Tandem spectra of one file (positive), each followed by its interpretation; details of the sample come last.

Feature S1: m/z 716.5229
55.055 [15%] (C4H7+); 57.070 [58%] (C4H9+); 67.055 [46%] (C5H7+); 69.070 [39%] (C5H9+); 71.086 [39%] (C5H11+); 79.055 [9%] (C6H7+); 81.070 [83%] (C6H9+); 83.086 [28%] (C6H11+); 85.101 [23%] (C6H13+); 86.097 [8%] (C5H12N+); 91.054 [5%] (C7H7+); 93.070 [18%] (C7H9+); 95.086 [100%] (C7H11+); 96.089 [4%]; 97.101 [21%] (C7H13+); 107.086 [12%] (C8H11+); 109.101 [46%] (C8H13+); 111.117 [6%] (C8H15+); 121.101 [14%] (C9H13+); 123.117 [17%] (C9H15+); 133.101 [6%] (C10H13+); 135.117 [16%] (C10H15+); 137.133 [6%] (C10H17+); 161.132 [4%] (C12H17+); 163.148 [5%] (C12H19+); 175.149 [4%] (C13H19+); 184.074 [50%] (C5H15NO4P+); 239.238 [7%] (C16H31O+); 263.238 [4%] (C18H31O+); 282.279 [8%] (C18H36NO+); 306.279 [9%] (C20H36NO+); 313.275 [5%] (C19H37O3+); 322.139 [4%]; 575.505 [18%] (C37H67O4+ loss of C2H8NO4P); 576.508 [8%]; 577.518 [10%] (C37H69O4+ loss of C2H6NO4P)
Call: The ion is C39H75NO8P+. Likely class: Glycerophospholipids. Retention 8.2 min.

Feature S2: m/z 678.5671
55.055 [12%] (C4H7+); 57.070 [54%] (C4H9+); 67.055 [62%] (C5H7+); 69.070 [25%] (C5H9+); 71.050 [19%] (C4H7O+); 71.086 [60%] (C5H11+); 79.054 [27%] (C6H7+); 81.070 [100%] (C6H9+); 83.086 [24%] (C6H11+); 85.101 [39%] (C6H13+); 91.054 [8%] (C7H7+); 93.070 [38%] (C7H9+); 95.086 [90%] (C7H11+); 97.101 [14%] (C7H13+); 99.081 [10%] (C6H11O+); 107.086 [33%] (C8H11+); 109.101 [34%] (C8H13+); 119.086 [9%] (C9H11+); 121.101 [22%] (C9H13+); 123.117 [12%] (C9H15+); 127.112 [9%] (C8H15O+); 133.101 [8%] (C10H13+); 135.117 [44%] (C10H15+); 137.133 [11%] (C10H17+); 147.117 [8%] (C11H15+); 155.143 [33%] (C10H19O+); 229.180 [11%] (C13H25O3+); 261.222 [12%] (C18H29O+); 381.301 [62%] (C23H41O4+); 382.304 [18%]; 383.316 [90%] (C23H43O4+); 384.320 [10%]; 407.316 [17%] (C25H43O4+); 489.394 [22%] (C31H53O4+ loss of C10H23NO2); 490.398 [11%]; 491.410 [13%] (C31H55O4+ loss of C10H21NO2)
Call: Lipid: TG 38:3 (C41H72O6, [M+NH4]+). Retention 6.9 min.

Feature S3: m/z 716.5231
55.055 [25%] (C4H7+); 57.070 [55%] (C4H9+); 67.055 [80%] (C5H7+); 69.070 [47%] (C5H9+); 71.086 [42%] (C5H11+); 79.055 [16%] (C6H7+); 81.070 [100%] (C6H9+); 82.073 [8%]; 83.086 [52%] (C6H11+); 85.065 [6%] (C5H9O+); 85.101 [26%] (C6H13+); 86.097 [11%] (C5H12N+); 91.054 [7%] (C7H7+); 93.070 [22%] (C7H9+); 95.086 [100%] (C7H11+); 96.089 [7%]; 97.101 [28%] (C7H13+); 105.070 [9%] (C8H9+); 107.086 [20%] (C8H11+); 109.101 [55%] (C8H13+); 111.117 [10%] (C8H15+); 119.086 [8%] (C9H11+); 121.101 [28%] (C9H13+); 123.117 [27%] (C9H15+); 133.101 [10%] (C10H13+); 135.117 [18%] (C10H15+); 137.133 [11%] (C10H17+); 149.133 [9%] (C11H17+); 184.074 [80%] (C5H15NO4P+); 263.237 [7%] (C18H31O+); 282.280 [7%] (C18H36NO+); 306.280 [7%] (C20H36NO+); 313.274 [6%] (C19H37O3+); 337.274 [6%] (C21H37O3+); 575.504 [36%] (C37H67O4+ loss of C2H8NO4P); 576.507 [18%]
Call: The ion is C39H75NO8P+. Likely class: Glycerophospholipids. Retention 7.0 min.

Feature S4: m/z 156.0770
58.066 [3%]; 69.045 [10%] (C3H5N2+ loss of C3H5NO2); 72.081 [5%] (C4H10N+ loss of C2N2O2); 81.045 [4%]; 87.056 [5%] (C3H7N2O+ loss of C3H3NO); 97.076 [5%] (C5H9N2+ loss of CHNO2); 98.048 [100%]; 99.051 [4%]; 99.055 [4%]; 109.076 [3%]; 110.071 [32%] (C5H8N3+ loss of CH2O2); 111.092 [5%]; 112.087 [5%] (C5H10N3+ loss of CO2); 114.066 [5%] (C4H8N3O+ loss of C2H2O); 114.103 [7%]; 138.066 [17%] (C6H8N3O+ loss of H2O); 138.103 [5%]; 139.074 [64%] (C6H9N3O+•); 139.123 [4%]; 140.077 [5%]; 156.077 [3%] (precursor)
Call: Likely formula C6H9N3O2 ([M+H]+, ion C6H10N3O2+). Retention 8.0 min.

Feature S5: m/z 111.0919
50.075 [1%]; 54.034 [3%] (C3H4N+ loss of C3H7N); 55.056 [1%]; 56.050 [6%] (C3H6N+ loss of C3H5N); 58.053 [3%]; 58.066 [8%] (C3H8N+ loss of C3H3N); 66.915 [1%]; 68.050 [9%] (C4H6N+ loss of C2H5N); 69.045 [28%] (C3H5N2+ loss of C3H6); 70.040 [4%]; 70.066 [36%] (C4H8N+ loss of C2H3N); 71.061 [21%] (C3H7N2+ loss of C3H4); 75.946 [1%]; 81.045 [2%] (C4H5N2+ loss of C2H6); 83.061 [8%] (C4H7N2+ loss of C2H4); 83.069 [1%]; 84.056 [3%]; 85.076 [11%] (C4H9N2+ loss of C2H2); 88.004 [24%]; 89.002 [14%]; 90.001 [2%]; 93.045 [3%]; 93.108 [1%]; 94.065 [4%] (C6H8N+ loss of NH3); 95.061 [13%] (C5H7N2+ loss of CH4); 96.056 [3%]; 96.081 [2%]; 97.010 [9%]; 98.007 [5%]; 111.092 [100%] (precursor)
Call: The ion is C6H11N2+. Retention 7.1 min.

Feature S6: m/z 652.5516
55.055 [6%] (C4H7+); 57.070 [72%] (C4H9+); 67.055 [32%] (C5H7+); 69.070 [11%] (C5H9+); 71.086 [31%] (C5H11+); 79.055 [7%] (C6H7+); 81.070 [44%] (C6H9+); 83.086 [10%] (C6H11+); 85.101 [15%] (C6H13+); 93.070 [11%] (C7H9+); 95.086 [49%] (C7H11+); 96.089 [3%]; 97.101 [5%] (C7H13+); 99.081 [8%] (C6H11O+); 107.086 [9%] (C8H11+); 109.101 [24%] (C8H13+); 121.101 [7%] (C9H13+); 123.117 [6%] (C9H15+); 127.112 [23%] (C8H15O+); 133.101 [4%]; 135.117 [10%] (C10H15+); 137.133 [7%] (C10H17+); 155.143 [16%] (C10H19O+); 245.227 [3%]; 263.237 [6%] (C18H31O+); 353.269 [4%]; 355.285 [100%] (C21H39O4+); 356.288 [20%]; 381.300 [8%] (C23H41O4+); 435.347 [5%] (C27H47O4+); 463.379 [18%] (C29H51O4+ loss of C10H23NO2); 464.382 [6%]; 465.395 [4%] (C29H53O4+ loss of C10H21NO2); 491.410 [12%] (C31H55O4+ loss of C8H19NO2); 492.414 [3%]
Call: Level 3: TG 36:2 | C39H70O6 | [M+NH4]+. Retention 8.2 min.

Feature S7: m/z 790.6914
55.055 [17%] (C4H7+); 57.070 [38%] (C4H9+); 67.055 [60%] (C5H7+); 68.058 [5%]; 69.070 [33%] (C5H9+); 71.086 [40%] (C5H11+); 79.054 [17%] (C6H7+); 81.070 [100%] (C6H9+); 82.073 [6%]; 83.086 [33%] (C6H11+); 85.101 [24%] (C6H13+); 91.054 [8%] (C7H7+); 93.070 [27%] (C7H9+); 95.086 [100%] (C7H11+); 96.089 [8%]; 97.101 [17%] (C7H13+); 105.070 [6%] (C8H9+); 107.086 [18%] (C8H11+); 109.101 [37%] (C8H13+); 111.117 [5%] (C8H15+); 119.086 [5%] (C9H11+); 121.101 [27%] (C9H13+); 123.117 [14%] (C9H15+); 133.101 [8%] (C10H13+); 135.117 [20%] (C10H15+); 137.133 [11%] (C10H17+); 147.117 [5%] (C11H15+); 149.133 [9%] (C11H17+); 155.143 [14%] (C10H19O+); 163.148 [5%] (C12H19+); 184.073 [31%] (C9H12O4+•); 263.237 [7%] (C18H31O+); 491.410 [18%] (C31H55O4+); 492.413 [9%]; 493.425 [22%] (C31H57O4+); 494.429 [7%]
Call: Level 4: C49H88O6 | [M+NH4]+. Retention 7.1 min.

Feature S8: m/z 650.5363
55.055 [15%] (C4H7+); 57.070 [90%] (C4H9+); 67.055 [52%] (C5H7+); 69.070 [23%] (C5H9+); 71.050 [21%] (C4H7O+); 71.086 [64%] (C5H11+); 79.055 [39%] (C6H7+); 81.070 [74%] (C6H9+); 83.086 [21%] (C6H11+); 85.101 [25%] (C6H13+); 91.054 [10%] (C7H7+); 93.070 [34%] (C7H9+); 95.086 [82%] (C7H11+); 97.101 [17%] (C7H13+); 99.081 [18%] (C6H11O+); 107.086 [26%] (C8H11+); 109.101 [38%] (C8H13+); 119.086 [11%] (C9H11+); 121.101 [24%] (C9H13+); 123.117 [16%] (C9H15+); 127.112 [18%] (C8H15O+); 135.117 [23%] (C10H15+); 137.133 [7%] (C10H17+); 155.143 [19%] (C10H19O+); 229.180 [8%] (C13H25O3+); 261.222 [13%] (C18H29O+); 264.269 [45%] (C18H34N+); 265.272 [10%]; 327.253 [14%] (C19H35O4+); 353.269 [41%] (C21H37O4+); 354.272 [10%]; 355.285 [100%] (C21H39O4+); 356.288 [13%]; 379.285 [10%]; 407.316 [15%]; 461.364 [11%]
Call: The ion is C37H73NNaO6+. Another ion of the same compound would help confirm this. Retention 6.8 min.

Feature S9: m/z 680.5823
55.055 [9%] (C4H7+); 57.070 [43%] (C4H9+); 67.055 [38%] (C5H7+); 68.058 [5%]; 69.070 [22%] (C5H9+); 71.049 [46%] (C4H7O+); 71.086 [48%] (C5H11+); 79.054 [14%] (C6H7+); 81.070 [67%] (C6H9+); 82.073 [5%]; 83.086 [21%] (C6H11+); 85.101 [19%] (C6H13+); 93.070 [20%] (C7H9+); 95.086 [66%] (C7H11+); 96.089 [8%]; 97.101 [13%] (C7H13+); 99.081 [9%] (C6H11O+); 107.086 [10%] (C8H11+); 109.101 [40%] (C8H13+); 111.117 [6%] (C8H15+); 121.101 [11%] (C9H13+); 123.117 [17%] (C9H15+); 133.101 [6%] (C10H13+); 135.117 [13%] (C10H15+); 137.133 [6%] (C10H17+); 145.086 [6%] (C7H13O3+); 149.133 [5%] (C11H17+); 239.237 [5%] (C16H31O+); 263.237 [8%] (C18H31O+); 381.301 [12%] (C23H41O4+); 383.316 [100%] (C23H43O4+); 384.319 [27%]; 407.316 [40%] (C25H43O4+); 408.320 [9%]; 409.332 [8%] (C25H45O4+); 575.503 [7%] (C37H67O4+ loss of C4H11NO2)
Call: Likely formula C41H74O6 ([M+NH4]+, ion C41H78NO6+). Likely class: Glycerolipids. Retention 7.3 min.

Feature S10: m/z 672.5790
55.055 [10%] (C4H7+); 57.070 [86%] (C4H9+); 67.055 [25%] (C5H7+); 69.070 [21%] (C5H9+); 71.086 [74%] (C5H11+); 81.070 [67%] (C6H9+); 83.086 [26%] (C6H11+); 85.101 [53%] (C6H13+); 93.070 [10%] (C7H9+); 95.086 [100%] (C7H11+); 96.089 [7%]; 97.101 [20%] (C7H13+); 107.086 [8%] (C8H11+); 109.101 [51%] (C8H13+); 121.101 [12%] (C9H13+); 123.117 [15%] (C9H15+); 135.117 [9%] (C10H15+); 137.133 [13%] (C10H17+); 155.143 [38%] (C10H19O+); 163.148 [13%] (C12H19+); 181.159 [11%] (C12H21O+); 183.174 [15%] (C12H23O+); 191.180 [11%] (C14H23+); 209.190 [8%] (C14H25O+); 229.180 [45%] (C13H25O3+); 230.184 [7%]; 257.211 [36%] (C15H29O3+); 285.243 [9%] (C17H33O3+); 383.316 [31%] (C23H43O4+); 384.319 [10%]; 411.347 [94%] (C25H47O4+); 412.351 [22%]; 439.379 [56%] (C27H51O4+); 440.382 [15%]; 465.394 [7%]; 467.410 [9%] (C29H55O4+)
Call: The ion is C39H78NO7+. Likely class: Glycerolipids. Retention 7.2 min.

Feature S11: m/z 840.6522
57.070 [25%] (C4H9+); 59.050 [9%] (C3H7O+); 67.055 [20%] (C5H7+); 69.070 [8%] (C5H9+); 71.086 [22%] (C5H11+); 79.054 [6%] (C6H7+); 81.070 [18%] (C6H9+); 83.086 [12%] (C6H11+); 85.101 [11%] (C6H13+); 86.097 [14%] (C5H12N+); 89.060 [6%]; 91.054 [9%] (C7H7+); 93.070 [14%] (C7H9+); 95.086 [25%] (C7H11+); 105.070 [5%] (C8H9+); 107.086 [6%] (C8H11+); 109.101 [17%] (C8H13+); 121.101 [10%] (C9H13+); 123.117 [8%] (C9H15+); 131.086 [7%] (C10H11+); 133.101 [5%] (C10H13+); 184.074 [100%] (C5H15NO4P+); 185.077 [8%]; 189.091 [8%] (C12H13O2+); 205.086 [10%] (C12H13O3+); 207.102 [9%] (C12H15O3+); 215.070 [6%] (C13H11O3+); 217.086 [6%] (C13H13O3+); 233.081 [26%] (C13H13O4+); 235.097 [8%] (C13H15O4+); 251.092 [13%] (C13H15O5+); 261.076 [20%] (C14H13O5+); 279.087 [78%]; 280.090 [6%]; 297.097 [68%]; 298.101 [11%]
Call: PC 40:3, C48H90NO8P, [M+H]+; phosphatidylcholine by its class-specific fragments. Retention 6.8 min.

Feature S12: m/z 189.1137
56.050 [10%] (C3H6N+ loss of C7H7N3); 66.034 [15%] (C4H4N+ loss of C6H9N3); 67.030 [46%] (C3H3N2+ loss of C7H10N2); 68.050 [4%] (C4H6N+ loss of C6H7N3); 72.020 [3%]; 80.050 [34%] (C5H6N+ loss of C5H7N3); 81.045 [7%] (C4H5N2+ loss of C6H8N2); 83.061 [4%] (C4H7N2+ loss of C6H6N2); 97.076 [3%]; 106.053 [4%]; 107.061 [57%] (C6H7N2+ loss of C4H6N2); 108.056 [14%] (C5H6N3+ loss of C5H7N); 108.065 [3%]; 108.068 [15%] (C6H8N2+•); 109.040 [4%]; 110.071 [5%] (C5H8N3+ loss of C5H5N); 120.869 [3%]; 122.071 [6%] (C6H8N3+ loss of C4H5N); 124.087 [9%] (C6H10N3+ loss of C4H3N); 132.056 [5%] (C7H6N3+ loss of C3H7N); 136.087 [5%] (C7H10N3+ loss of C3H3N); 147.023 [4%]; 147.067 [9%] (C7H7N4+ loss of C3H6); 148.087 [87%] (C8H10N3+ loss of C2H3N); 148.996 [5%]; 149.082 [100%] (C7H9N4+ loss of C3H4); 150.085 [4%]; 150.090 [8%]; 152.130 [4%]; 163.098 [4%] (C8H11N4+ loss of C2H2); 173.082 [14%] (C9H9N4+ loss of CH4); 189.114 [37%] (precursor)
Call: Ion formula probably C10H13N4+. Retention 7.4 min.

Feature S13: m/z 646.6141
81.070 [3%]; 82.065 [4%]; 91.890 [3%]; 95.086 [4%] (C7H11+); 252.269 [6%] (C17H34N+); 262.253 [20%] (C18H32N+); 264.269 [100%] (C18H34N+); 265.272 [15%]; 282.279 [12%] (C18H36NO+)
Call: [M+H]+ of Cer 18:1;O2/24:2, C42H79NO3 (rule-based lipid annotation). Double-bond positions are not determined. Retention 7.2 min.

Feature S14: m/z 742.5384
55.055 [23%] (C4H7+); 57.070 [29%] (C4H9+); 67.055 [73%] (C5H7+); 69.070 [45%] (C5H9+); 71.086 [21%] (C5H11+); 79.055 [22%] (C6H7+); 81.070 [100%] (C6H9+); 83.086 [35%] (C6H11+); 85.101 [9%] (C6H13+); 91.054 [10%] (C7H7+); 93.070 [27%] (C7H9+); 95.086 [89%] (C7H11+); 97.101 [27%] (C7H13+); 105.070 [8%] (C8H9+); 107.086 [22%] (C8H11+); 109.101 [42%] (C8H13+); 111.117 [8%] (C8H15+); 119.086 [9%] (C9H11+); 121.101 [29%] (C9H13+); 123.117 [16%] (C9H15+); 133.101 [6%] (C10H13+); 135.117 [23%] (C10H15+); 137.133 [8%] (C10H17+); 149.133 [10%] (C11H17+); 151.076 [5%] (C9H11O2+); 163.148 [6%] (C12H19+); 169.050 [7%] (C8H9O4+); 184.074 [20%] (C5H15NO4P+); 195.065 [6%] (C10H11O4+); 197.081 [5%] (C10H13O4+); 223.061 [5%] (C11H11O5+); 241.071 [18%]; 265.253 [8%] (C18H33O+); 306.279 [13%] (C20H36NO+); 601.519 [11%] (C39H69O4+ loss of C2H8NO4P); 603.535 [5%] (C39H71O4+ loss of C2H6NO4P)
Call: The ion is C41H77NO8P+. Likely class: Glycerophospholipids. Retention 7.1 min.

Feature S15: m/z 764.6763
55.055 [16%] (C4H7+); 57.070 [75%] (C4H9+); 67.055 [54%] (C5H7+); 69.070 [30%] (C5H9+); 71.086 [59%] (C5H11+); 79.055 [16%] (C6H7+); 81.070 [100%] (C6H9+); 83.086 [32%] (C6H11+); 85.101 [39%] (C6H13+); 86.097 [7%]; 91.054 [5%] (C7H7+); 93.070 [25%] (C7H9+); 95.086 [98%] (C7H11+); 96.089 [8%]; 97.101 [18%] (C7H13+); 105.070 [6%] (C8H9+); 107.086 [13%] (C8H11+); 109.101 [48%] (C8H13+); 119.086 [7%] (C9H11+); 120.966 [15%]; 121.101 [17%] (C9H13+); 123.117 [19%] (C9H15+); 133.101 [9%] (C10H13+); 135.117 [15%] (C10H15+); 137.133 [11%] (C10H17+); 155.143 [14%] (C10H19O+); 164.008 [9%]; 184.074 [55%]; 185.077 [7%]; 263.237 [6%] (C18H31O+); 465.394 [14%] (C29H53O4+); 466.398 [6%]; 467.410 [46%] (C29H55O4+); 468.414 [16%]; 491.410 [19%] (C31H55O4+); 575.504 [7%] (C37H67O4+ loss of C10H23NO2)
Call: triacylglycerol; TG 44:2; C47H86O6; [M+NH4]+. Sum composition; the individual chains are not resolved. Retention 8.2 min.

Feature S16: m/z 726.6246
55.055 [12%] (C4H7+); 57.070 [58%] (C4H9+); 67.055 [31%] (C5H7+); 69.070 [26%] (C5H9+); 71.086 [63%] (C5H11+); 79.055 [10%] (C6H7+); 81.070 [70%] (C6H9+); 83.086 [30%] (C6H11+); 85.101 [37%] (C6H13+); 93.070 [12%] (C7H9+); 95.086 [100%] (C7H11+); 97.101 [13%] (C7H13+); 99.080 [7%] (C6H11O+); 107.086 [15%] (C8H11+); 109.101 [34%] (C8H13+); 110.105 [7%]; 121.101 [13%] (C9H13+); 123.117 [16%] (C9H15+); 133.101 [8%] (C10H13+); 135.117 [8%] (C10H15+); 137.133 [9%] (C10H17+); 155.143 [21%] (C10H19O+); 161.133 [7%] (C12H17+); 183.174 [11%] (C12H23O+); 229.180 [17%] (C13H25O3+); 383.316 [9%] (C23H43O4+); 409.332 [12%] (C25H45O4+); 411.347 [92%] (C25H47O4+); 412.351 [23%]; 437.362 [9%] (C27H49O4+); 439.378 [11%] (C27H51O4+); 465.394 [7%] (C29H53O4+); 491.411 [10%]; 493.425 [11%] (C31H57O4+); 519.441 [14%]; 521.457 [10%] (C33H61O4+)
Call: Formula only (level 4): C43H83NO7, [M+H]+. Retention 8.1 min.

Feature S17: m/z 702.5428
55.055 [3%]; 57.070 [5%] (C4H9+); 67.055 [7%] (C5H7+); 69.070 [5%] (C5H9+); 71.086 [5%] (C5H11+); 81.070 [11%] (C6H9+); 83.086 [6%] (C6H11+); 85.101 [3%]; 86.097 [8%] (C5H12N+); 93.070 [5%] (C7H9+); 95.086 [10%] (C7H11+); 109.101 [4%]; 121.101 [4%] (C9H13+); 135.117 [3%]; 184.074 [100%] (C5H15NO4P+); 313.274 [4%]; 339.290 [11%] (C21H39O3+); 364.261 [3%]
Call: The ion is C39H77NO7P+. Retention 6.8 min.

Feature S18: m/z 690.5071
55.055 [29%] (C4H7+); 57.070 [81%] (C4H9+); 64.908 [5%]; 67.055 [43%] (C5H7+); 69.070 [59%] (C5H9+); 70.074 [6%]; 71.086 [44%] (C5H11+); 79.054 [9%] (C6H7+); 81.070 [72%] (C6H9+); 83.086 [41%] (C6H11+); 85.101 [34%] (C6H13+); 93.070 [19%] (C7H9+); 95.086 [76%] (C7H11+); 97.101 [28%] (C7H13+); 107.086 [16%] (C8H11+); 109.101 [46%] (C8H13+); 111.117 [12%] (C8H15+); 112.845 [5%]; 121.101 [23%] (C9H13+); 123.117 [19%] (C9H15+); 125.000 [7%] (C2H6O4P+); 135.117 [24%] (C10H15+); 137.133 [10%] (C10H17+); 149.133 [11%] (C11H17+); 163.149 [7%] (C12H19+); 177.063 [5%]; 184.074 [100%] (C5H15NO4P+); 211.206 [7%] (C14H27O+); 222.084 [5%]; 232.141 [5%]; 313.274 [7%] (C19H37O3+); 493.915 [6%]; 515.783 [6%]; 549.488 [48%] (C35H65O4+ loss of C2H8NO4P); 550.491 [13%]; 551.500 [7%]
Call: The ion is C37H73NO8P+. Likely class: Glycerophospholipids. Retention 6.8 min.

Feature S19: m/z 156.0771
56.050 [4%]; 58.066 [4%] (C3H8N+ loss of C3H2N2O2); 59.061 [3%]; 69.045 [29%] (C3H5N2+ loss of C3H5NO2); 70.066 [5%] (C4H8N+ loss of C2H2N2O2); 71.061 [3%]; 72.081 [7%] (C4H10N+ loss of C2N2O2); 81.045 [6%] (C4H5N2+ loss of C2H5NO2); 83.061 [5%] (C4H7N2+ loss of C2H3NO2); 85.076 [4%]; 87.055 [6%] (C3H7N2O+ loss of C3H3NO); 87.092 [3%]; 97.076 [15%] (C5H9N2+ loss of CHNO2); 98.048 [100%]; 98.071 [4%]; 99.051 [5%]; 99.055 [5%] (C4H7N2O+ loss of C2H3NO); 99.092 [3%]; 110.071 [67%] (C5H8N3+ loss of CH2O2); 111.075 [3%]; 111.092 [8%]; 112.087 [5%] (C5H10N3+ loss of CO2); 113.108 [4%]; 114.066 [9%] (C4H8N3O+ loss of C2H2O); 114.103 [13%]; 138.066 [23%] (C6H8N3O+ loss of H2O); 138.103 [7%]; 139.074 [82%] (C6H9N3O+•); 139.123 [4%]; 140.078 [5%]; 156.077 [8%] (precursor)
Call: Likely formula C6H9N3O2 ([M+H]+, ion C6H10N3O2+). Retention 7.6 min.

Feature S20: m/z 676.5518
55.055 [15%] (C4H7+); 57.070 [51%] (C4H9+); 67.055 [91%] (C5H7+); 69.070 [37%] (C5H9+); 71.086 [50%] (C5H11+); 79.054 [53%] (C6H7+); 81.070 [100%] (C6H9+); 83.086 [22%] (C6H11+); 85.101 [30%] (C6H13+); 91.054 [15%] (C7H7+); 93.070 [80%] (C7H9+); 95.086 [89%] (C7H11+); 97.101 [10%] (C7H13+); 105.070 [12%] (C8H9+); 107.086 [70%] (C8H11+); 109.101 [25%] (C8H13+); 119.086 [13%] (C9H11+); 121.101 [27%] (C9H13+); 123.117 [10%] (C9H15+); 127.112 [11%] (C8H15O+); 133.101 [12%] (C10H13+); 135.117 [90%] (C10H15+); 149.133 [10%] (C11H17+); 155.143 [35%] (C10H19O+); 161.133 [10%] (C12H17+); 163.148 [10%] (C12H19+); 227.165 [11%] (C13H23O3+); 229.180 [12%] (C13H25O3+); 261.221 [20%] (C18H29O+); 355.285 [10%] (C21H39O4+); 379.285 [38%] (C23H39O4+); 381.300 [85%] (C23H41O4+); 382.303 [14%]; 383.316 [35%] (C23H43O4+); 487.379 [11%] (C31H51O4+ loss of C10H23NO2); 489.394 [32%] (C31H53O4+ loss of C10H21NO2)
Call: Lipid: TG 38:4 (C41H70O6, [M+NH4]+). Retention 7.1 min.

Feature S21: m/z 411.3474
55.055 [9%] (C4H7+); 57.070 [91%] (C4H9+); 58.074 [3%]; 67.055 [26%] (C5H7+); 69.070 [7%] (C5H9+); 71.086 [96%] (C5H11+); 72.089 [4%]; 81.070 [63%] (C6H9+); 82.073 [4%]; 83.086 [17%] (C6H11+); 85.101 [62%] (C6H13+); 86.105 [4%]; 95.086 [100%] (C7H11+); 96.089 [6%]; 97.101 [9%] (C7H13+); 109.101 [44%] (C8H13+); 110.105 [5%]; 123.117 [13%] (C9H15+); 127.112 [4%]; 137.133 [10%] (C10H17+); 155.143 [32%] (C10H19O+); 183.175 [19%] (C12H23O+); 411.347 [66%] (precursor)
Call: The ion is C25H47O4+. Likely class: Glycerolipids. May be an in-source fragment. Retention 8.0 min.

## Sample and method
Mass spectrometer: Q Exactive
Sample: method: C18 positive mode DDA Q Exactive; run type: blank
Dataset: Maternal Infant Mouse Antibiotics
MassIVE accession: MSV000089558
